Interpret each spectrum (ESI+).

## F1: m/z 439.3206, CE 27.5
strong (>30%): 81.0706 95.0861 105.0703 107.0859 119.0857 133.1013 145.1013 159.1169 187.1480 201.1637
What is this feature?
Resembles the [M+H]+ spectrum of 3-Hydroxy-11-ursen-28,13-olide (CC1CCC23CCC4(C)C5(C)CCC6C(C)(C)C(O)CCC6(C)C5C=CC4(OC2=O)C3C1C, m/z 455.3520); the precursor differs by -CH4. That gives C29H42O3 ([M+H]+). Treat the relationship as a lead only.

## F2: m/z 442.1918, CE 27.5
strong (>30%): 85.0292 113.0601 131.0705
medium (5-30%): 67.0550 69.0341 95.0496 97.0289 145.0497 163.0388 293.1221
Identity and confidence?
Fragment formulas: 131.0705 C6H11O3+, 113.0601 C6H9O2+, 85.0292 C4H5O2+. Ion C17H32NO12+, likely [M+NH4]+ of C17H28O12; structure open. Estimated probability 0.96.

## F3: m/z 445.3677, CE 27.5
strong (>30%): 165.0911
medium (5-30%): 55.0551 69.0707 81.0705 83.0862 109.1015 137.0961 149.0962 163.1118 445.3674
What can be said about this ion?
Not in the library, but it fragments like alpha-TOCHOPHERYL ACETATE (CC(=O)Oc1c(C)c(C)c2c(c1C)CCC(C)(CCCC(C)CCCC(C)CCCC(C)C)O2) offset by -28.0313 = -C2H4. That gives C29H48O3 ([M+H]+). The scaffold is a hypothesis.

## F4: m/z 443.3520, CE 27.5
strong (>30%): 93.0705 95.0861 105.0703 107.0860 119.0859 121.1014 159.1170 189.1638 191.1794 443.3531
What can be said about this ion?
Main product ions: 191.1794 C14H23+, 159.1170 C12H15+, 119.0859 C9H11+, 107.0860 C8H11+, 105.0703 C8H9+, 95.0861 C7H11+. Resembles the [M+H-2H2O]+ spectrum of Protopanaxatriol (CC(C)=CCCC(C)(O)C1CCC2(C)C1C(O)CC1C3(C)CCC(O)C(C)(C)C3C(O)CC12C, m/z 441.3727); the precursor differs by +O -CH2. That gives C29H47O3+. The formula is firmer than the structure.

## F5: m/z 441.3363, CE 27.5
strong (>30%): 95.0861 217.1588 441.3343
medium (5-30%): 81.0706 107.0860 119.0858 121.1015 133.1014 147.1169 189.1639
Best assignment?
Level 3: related to the [M+H-H2O]+ ion of Asiatic Acid, CC1CCC2(C(=O)O)CCC3(C)C(=CCC4C5(C)CC(O)C(O)C(C)(CO)C5CCC43C)C2C1C, with -CH2O (-30.0106 Da). That gives C29H45O3+. The formula is firmer than the structure.

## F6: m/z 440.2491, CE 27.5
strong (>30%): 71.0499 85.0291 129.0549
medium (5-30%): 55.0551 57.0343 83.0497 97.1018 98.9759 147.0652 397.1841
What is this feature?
Fragment formulas: 147.0652 C6H11O4+, 129.0549 C6H9O3+, 85.0291 C4H5O2+, 71.0499 C4H7O+. Ion C19H38NO10+, likely [M+NH4]+ of C19H34O10; structure open. Estimated probability 0.99.

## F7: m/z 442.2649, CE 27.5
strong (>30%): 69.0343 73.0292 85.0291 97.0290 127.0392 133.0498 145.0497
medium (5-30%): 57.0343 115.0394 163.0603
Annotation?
Main product ions: 145.0497 C6H9O4+, 127.0392 C6H7O3+, 97.0290 C5H5O2+, 85.0291 C4H5O2+, 73.0292 C3H5O2+, 69.0343 C4H5O+. 2-octoxy-6-[[(2S,3R,4S,5R)-3,4,5-trihydroxyoxan-2-yl]oxymethyl]oxane-3,4,5-triol, C19H36O10, [M+NH4]+, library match (level 2). SMILES CCCCCCCCOC1OC(COC2OCC(O)C(O)C2O)C(O)C(O)C1O No standard was run, so an isomer is possible. Belongs to Fatty Acyls.

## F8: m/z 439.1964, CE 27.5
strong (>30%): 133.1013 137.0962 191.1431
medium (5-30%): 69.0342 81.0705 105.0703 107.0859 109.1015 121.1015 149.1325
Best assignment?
Peaks explained: 137.0962 C9H13O+, 133.1013 C10H13+. Ion formula C22H31O9+; adduct and structure open. Estimated probability 0.94.

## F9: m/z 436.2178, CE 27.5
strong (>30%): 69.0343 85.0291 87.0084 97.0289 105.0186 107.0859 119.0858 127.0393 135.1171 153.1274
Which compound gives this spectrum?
Ion C19H34NO10+, likely [M+NH4]+ of C19H30O10; structure open. Estimated probability 0.96.

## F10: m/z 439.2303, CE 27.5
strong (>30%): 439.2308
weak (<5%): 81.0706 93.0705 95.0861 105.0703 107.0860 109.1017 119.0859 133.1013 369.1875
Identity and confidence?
Ion C21H36NaO8+, likely [M+Na]+ of C21H36O8; structure open. Estimated probability 0.99.

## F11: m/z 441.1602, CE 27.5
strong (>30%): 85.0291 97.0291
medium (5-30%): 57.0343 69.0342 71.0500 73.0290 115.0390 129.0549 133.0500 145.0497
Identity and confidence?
Main product ions: 97.0291 C5H5O2+, 85.0291 C4H5O2+. Ion formula C17H29O13+; adduct and structure open. Class: Organooxygen compounds. Estimated probability 0.98.

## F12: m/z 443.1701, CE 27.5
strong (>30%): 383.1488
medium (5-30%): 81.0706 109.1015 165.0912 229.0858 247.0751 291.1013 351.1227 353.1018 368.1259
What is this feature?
Assigned ions: 383.1488 C22H23O6+, 351.1227 C21H19O5+, 291.1013 C19H15O3+. Ion formula C24H27O8+; adduct and structure open. Estimated probability 0.93.

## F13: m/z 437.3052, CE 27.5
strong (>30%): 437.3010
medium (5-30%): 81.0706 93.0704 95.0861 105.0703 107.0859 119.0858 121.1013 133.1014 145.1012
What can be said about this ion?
Formula only (level 4): ion C29H41O3+; adduct uncertain.

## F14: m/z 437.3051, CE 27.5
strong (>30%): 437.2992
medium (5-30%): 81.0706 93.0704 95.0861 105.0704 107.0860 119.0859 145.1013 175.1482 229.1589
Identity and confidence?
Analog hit: enoxolone | CC1(C(=O)O)CCC2(C)CCC3(C)C(=CC(=O)C4C5(C)CCC(O)C(C)(C)C5CCC43C)C2C1 | [M+H-H2O]+ | delta -16.0313 | -CH4. That gives C29H41O3+. The link is tentative.

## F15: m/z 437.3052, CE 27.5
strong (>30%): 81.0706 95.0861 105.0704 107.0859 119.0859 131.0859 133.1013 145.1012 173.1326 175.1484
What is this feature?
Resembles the [M+H-H2O]+ spectrum of enoxolone (CC1(C(=O)O)CCC2(C)CCC3(C)C(=CC(=O)C4C5(C)CCC(O)C(C)(C)C5CCC43C)C2C1, m/z 453.3363); the precursor differs by -CH4. Ion formula C29H41O3+. The link is tentative.

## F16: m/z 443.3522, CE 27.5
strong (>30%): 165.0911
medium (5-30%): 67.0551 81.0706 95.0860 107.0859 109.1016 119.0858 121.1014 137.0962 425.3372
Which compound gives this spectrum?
Assigned ions: 165.0911 C10H13O2+, 95.0860 C7H11+. Ion formula C29H47O3+; adduct and structure open. Class: Prenol lipids. Estimated probability 1.00.
Candidates, with the chance of each: 13'-carboxy-alpha-tocopherol, Cc1c(C)c2c(c(C)c1O)CCC(C)(CCCC(C)CCCC(C)CCCC(C)C(=O)O)O2 as [M+H-H2O]+, p=17%; CC(C)=CCCC(C)=CCCC(C)=CCCC(C)(O)CCc1c(C)c(O)c(C)c(C)c1O as [M+H]+, p=6%; CC(C=O)=CCCC(C)CCCC(C)CCCC1(C)CCc2c(C)c(O)c(C)c(C)c2O1 as [M+H]+ (in silico), p=4%; other, p=73%

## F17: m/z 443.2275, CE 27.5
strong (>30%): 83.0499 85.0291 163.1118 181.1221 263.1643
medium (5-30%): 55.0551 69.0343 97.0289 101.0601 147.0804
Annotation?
Ion formula C22H35O9+; adduct and structure open. Estimated probability 0.98.

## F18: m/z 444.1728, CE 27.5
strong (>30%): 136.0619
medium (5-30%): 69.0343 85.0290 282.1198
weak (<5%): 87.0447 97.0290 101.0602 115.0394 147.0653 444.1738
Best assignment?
Peaks explained: 136.0619 C5H6N5+, 87.0447 C4H7O2+, 85.0290 C4H5O2+, 69.0343 C4H5O+. Ion C17H26N5O9+, likely [M+H]+ of C17H25N5O9; structure open. Class: Purine nucleosides. Estimated probability 0.96.
Candidates for C17H25N5O9 [M+H]+, with the chance of each: COC1C(OC2OC(CO)C(O)C(O)C2O)C(CO)OC1n1cnc2c(N)ncnc21 (in silico), p=5%; COC1C(CO)OC(n2cnc3c(N)ncnc32)C1OC1OC(CO)C(O)C(O)C1O (in silico), p=5%; other, p=90%

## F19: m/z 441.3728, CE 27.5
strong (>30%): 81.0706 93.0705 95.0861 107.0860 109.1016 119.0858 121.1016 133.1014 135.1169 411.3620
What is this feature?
Ion formula C30H49O2+; adduct and structure open. Class: Prenol lipids. Estimated probability 1.00.
Candidates for C30H48O2 [M+H]+, with the chance of each: allobetulone, CC1(C)CCC23CCC4(C)C(CCC5C6(C)CCC(=O)C(C)(C)C6CCC54C)C2C1OC3, p=8%; Betulinaldehyde, C=C(C)C1CCC2(C=O)CCC3(C)C(CCC4C5(C)CCC(O)C(C)(C)C5CCC43C)C12, p=4%; CC1(C)CCC23CCC4(C)C(CCC5C6(C)C(=O)CCC(C)(C)C6CCC54C)C2C1OC3, p=4%; C=C(C=O)C1CCC2(C)CCC3(C)C(CCC4C5(C)CCC(O)C(C)(C)C5CCC43C)C12, p=3%; other, p=81%

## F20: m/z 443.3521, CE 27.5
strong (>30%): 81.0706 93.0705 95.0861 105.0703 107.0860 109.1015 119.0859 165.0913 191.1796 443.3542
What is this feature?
Main product ions: 119.0859 C9H11+, 107.0860 C8H11+, 95.0861 C7H11+. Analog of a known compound (CC(=CCCC(C)C1CCC2(C)C3=CCC4C(C)(C)C(=O)CCC4(C)C3CCC12C)C(=O)O); mass difference -12.0000, -C. That gives C29H46O3 ([M+H]+). The formula is firmer than the structure.

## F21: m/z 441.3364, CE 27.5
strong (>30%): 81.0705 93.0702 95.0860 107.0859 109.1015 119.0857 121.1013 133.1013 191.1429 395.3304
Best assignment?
Fragments: 191.1429 C13H19O+, 107.0859 C8H11+, 95.0860 C7H11+. Level 3: related to the [M+H-H2O]+ ion of Ursolic acid, CC1CCC2(C(=O)O)CCC3(C)C(=CCC4C5(C)CCC(O)C(C)(C)C5CCC43C)C2C1C, with +O -CH2 (+1.9793 Da). That gives C29H45O3+. The link is tentative.

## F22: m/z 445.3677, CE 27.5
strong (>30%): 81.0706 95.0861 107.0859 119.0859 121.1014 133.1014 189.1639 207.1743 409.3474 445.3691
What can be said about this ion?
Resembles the [M+H-H2O]+ spectrum of Protopanaxatriol (CC(C)=CCCC(C)(O)C1CCC2(C)C1C(O)CC1C3(C)CCC(O)C(C)(C)C3C(O)CC12C, m/z 459.3833); the precursor differs by -CH2. Ion formula C29H49O3+.

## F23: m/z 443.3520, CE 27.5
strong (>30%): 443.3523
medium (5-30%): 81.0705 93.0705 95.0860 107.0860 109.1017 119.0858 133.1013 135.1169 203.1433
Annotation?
Main product ions: 135.1169 C10H15+, 133.1013 C10H13+, 119.0858 C9H11+, 109.1017 C8H13+, 107.0860 C8H11+, 95.0860 C7H11+. Level 3: related to the [M+H-2H2O]+ ion of Protopanaxatriol, CC(C)=CCCC(C)(O)C1CCC2(C)C1C(O)CC1C3(C)CCC(O)C(C)(C)C3C(O)CC12C, with +O -CH2 (+1.9793 Da). That gives C29H47O3+. The formula is firmer than the structure.

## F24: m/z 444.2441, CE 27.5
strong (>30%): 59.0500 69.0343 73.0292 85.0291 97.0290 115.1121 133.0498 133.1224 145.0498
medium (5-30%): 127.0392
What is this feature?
Ion formula C18H38NO11+; adduct and structure open. Estimated probability 0.99.

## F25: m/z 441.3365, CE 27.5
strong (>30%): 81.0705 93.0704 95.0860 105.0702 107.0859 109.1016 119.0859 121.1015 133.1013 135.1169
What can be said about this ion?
Ion formula C29H45O3+; adduct and structure open. Estimated probability 1.00.

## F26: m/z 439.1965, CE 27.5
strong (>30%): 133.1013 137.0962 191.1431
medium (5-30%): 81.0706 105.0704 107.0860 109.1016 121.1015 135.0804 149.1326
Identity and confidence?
Ion formula C22H31O9+; adduct and structure open. Estimated probability 0.94.

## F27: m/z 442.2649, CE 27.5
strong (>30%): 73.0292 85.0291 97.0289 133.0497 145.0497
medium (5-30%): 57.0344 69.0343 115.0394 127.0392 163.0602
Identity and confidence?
CCCCCCCCOC1OC(COC2OCC(O)C(O)C2O)C(O)C(O)C1O or a close isomer (C19H36O10, [M+NH4]+). Class: Fatty Acyls. Estimated probability 0.98.
Candidates for C19H36O10 [M+NH4]+, with the chance of each: CCCCCCCCOC1OC(COC2OCC(O)C(O)C2O)C(O)C(O)C1O, p=15%; other, p=85%

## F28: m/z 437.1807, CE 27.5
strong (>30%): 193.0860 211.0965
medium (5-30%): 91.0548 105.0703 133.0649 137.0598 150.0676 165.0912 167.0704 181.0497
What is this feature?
Ion C22H29O9+, likely [M+H]+ of C22H28O9; structure open. Estimated probability 0.84.

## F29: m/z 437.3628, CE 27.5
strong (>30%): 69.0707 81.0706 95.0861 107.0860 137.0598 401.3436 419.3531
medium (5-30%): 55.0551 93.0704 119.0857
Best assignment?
Ion formula C27H49O4+; adduct and structure open. Estimated probability 0.99.

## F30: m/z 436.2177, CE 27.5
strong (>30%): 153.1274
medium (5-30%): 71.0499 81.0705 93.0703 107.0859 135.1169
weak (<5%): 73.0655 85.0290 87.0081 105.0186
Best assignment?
Main product ions: 153.1274 C10H17O+, 135.1169 C10H15+, 81.0705 C6H9+. Ion C19H34NO10+, likely [M+NH4]+ of C19H30O10; structure open. Estimated probability 1.00.

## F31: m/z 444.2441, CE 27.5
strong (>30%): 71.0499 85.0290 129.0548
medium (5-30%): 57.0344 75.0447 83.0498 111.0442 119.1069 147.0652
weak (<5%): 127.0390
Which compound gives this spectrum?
Ion C18H38NO11+, likely [M+NH4]+ of C18H34O11; structure open. Class: Organooxygen compounds. Estimated probability 1.00.

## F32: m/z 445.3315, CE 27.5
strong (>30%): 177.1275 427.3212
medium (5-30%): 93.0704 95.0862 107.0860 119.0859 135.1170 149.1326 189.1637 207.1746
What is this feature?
Peaks explained: 427.3212 C28H43O3+, 189.1637 C14H21+, 177.1275 C12H17O+, 149.1326 C11H17+, 95.0862 C7H11+, 93.0704 C7H9+. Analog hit: Deoxycholic acid | CC(CCC(=O)O)C1CCC2C3CCC4CC(O)CCC4(C)C3CC(O)C12C | [M+H-H2O]+ | delta +70.0419 | +C4H6O. That gives C28H45O4+. The link is tentative.

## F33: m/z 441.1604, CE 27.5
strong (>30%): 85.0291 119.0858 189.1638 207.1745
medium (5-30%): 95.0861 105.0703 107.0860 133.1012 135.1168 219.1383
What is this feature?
Precursor ion composition C17H29O13+; no structure assigned.

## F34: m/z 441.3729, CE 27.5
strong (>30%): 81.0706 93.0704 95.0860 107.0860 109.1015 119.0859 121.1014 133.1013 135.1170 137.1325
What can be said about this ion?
Ion formula C30H49O2+; adduct and structure open. Class: Prenol lipids. Estimated probability 1.00.
Candidates for C30H48O2 [M+H]+, with the chance of each: allobetulone, CC1(C)CCC23CCC4(C)C(CCC5C6(C)CCC(=O)C(C)(C)C6CCC54C)C2C1OC3, p=8%; Betulinaldehyde, C=C(C)C1CCC2(C=O)CCC3(C)C(CCC4C5(C)CCC(O)C(C)(C)C5CCC43C)C12, p=4%; CC1(C)CCC23CCC4(C)C(CCC5C6(C)C(=O)CCC(C)(C)C6CCC54C)C2C1OC3, p=4%; C=C(C=O)C1CCC2(C)CCC3(C)C(CCC4C5(C)CCC(O)C(C)(C)C5CCC43C)C12, p=3%; other, p=81%

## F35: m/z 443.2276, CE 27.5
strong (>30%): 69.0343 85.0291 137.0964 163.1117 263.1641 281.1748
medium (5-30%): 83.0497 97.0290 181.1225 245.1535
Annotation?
Ion formula C22H35O9+; adduct and structure open. Estimated probability 0.98.

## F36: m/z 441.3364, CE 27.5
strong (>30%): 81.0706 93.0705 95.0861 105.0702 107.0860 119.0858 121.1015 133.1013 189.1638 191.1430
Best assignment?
Peaks explained: 191.1430 C13H19O+, 119.0858 C9H11+, 95.0861 C7H11+. Level 3: related to the [M+H-H2O]+ ion of Asiatic Acid, CC1CCC2(C(=O)O)CCC3(C)C(=CCC4C5(C)CC(O)C(O)C(C)(CO)C5CCC43C)C2C1C, with -CH2O (-30.0106 Da). That gives C29H45O3+. The link is tentative.

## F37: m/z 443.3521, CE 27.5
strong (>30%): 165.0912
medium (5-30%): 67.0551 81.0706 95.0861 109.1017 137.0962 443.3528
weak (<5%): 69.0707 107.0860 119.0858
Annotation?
Ion formula C29H47O3+; adduct and structure open. Class: Prenol lipids. Estimated probability 1.00.

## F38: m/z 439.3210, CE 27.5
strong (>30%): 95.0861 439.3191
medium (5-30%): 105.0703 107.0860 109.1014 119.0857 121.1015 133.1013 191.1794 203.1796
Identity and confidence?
Ion formula C29H43O3+; adduct and structure open. Estimated probability 0.99.

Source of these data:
Study organism: Ilex latifolia
Acquired on: Q Exactive
Title: Reference metabolome of Ilex latifolia, several tissues, redundant spectra removed
